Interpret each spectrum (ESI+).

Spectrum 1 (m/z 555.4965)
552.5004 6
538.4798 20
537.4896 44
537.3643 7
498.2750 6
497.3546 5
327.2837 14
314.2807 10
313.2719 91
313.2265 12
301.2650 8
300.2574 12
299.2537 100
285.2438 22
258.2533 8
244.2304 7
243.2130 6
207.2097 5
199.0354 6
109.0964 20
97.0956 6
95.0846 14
Likely formula C34H66O5 ([M+H]+, ion C34H67O5+). Class: Glycerolipids. tR 544 s.
Annotated peaks: m/z 537.4896 C34H65O4+ (H2O lost); m/z 313.2719 C19H37O3+; m/z 299.2537 C18H35O3+; m/z 285.2438 C17H33O3+; m/z 207.2097 C15H27+; m/z 95.0846 C7H11+

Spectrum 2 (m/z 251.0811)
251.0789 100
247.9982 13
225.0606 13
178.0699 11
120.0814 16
Likely formula C10H16N2O2S ([M+Na]+, ion C10H16N2NaO2S+). Another ion of the same compound would help confirm this. tR 126 s.
Annotated peaks: m/z 251.0789 precursor; m/z 120.0814 C8H10N+ (C2H6NNaO2S lost)

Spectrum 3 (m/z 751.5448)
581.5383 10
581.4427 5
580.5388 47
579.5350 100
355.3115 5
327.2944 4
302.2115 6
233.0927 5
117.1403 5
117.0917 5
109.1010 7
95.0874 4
Best ion formula, uncertain: C40H80O10P+. tR 490 s.
Annotated peaks: m/z 579.5350 C37H71O4+ (C3H9O6P lost); m/z 117.0917 C6H13O2+; m/z 109.1010 C8H13+

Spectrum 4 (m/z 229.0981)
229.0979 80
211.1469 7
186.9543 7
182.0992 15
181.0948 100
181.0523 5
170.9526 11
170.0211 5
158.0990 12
Likely formula C10H16N2O2S ([M+H]+, ion C10H17N2O2S+). tR 128 s.
Candidates for C10H16N2O2S [M+H]+, with the chance of each: cyclo(methionylpropyl), CSCCC1NC(=O)C2CCCN2C1=O, p=0.25; CSCCc1ncc(C(C)C)n(O)c1=O, p=0.06; other, p=0.69
Annotated peaks: m/z 229.0979 precursor; m/z 181.0948 C9H13N2O2+ (CH4S lost); m/z 158.0990 C8H16NS+ (C2HNO2 lost)

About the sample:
Organism or sample type: Staphylococcus aureus
MS platform: maXis
Material: bacterial isolate extract
Clinical group: atopic dermatitis
Extract: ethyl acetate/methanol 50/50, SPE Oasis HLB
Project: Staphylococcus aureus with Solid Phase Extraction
Keywords: metabolomics, LC-MS
Accession: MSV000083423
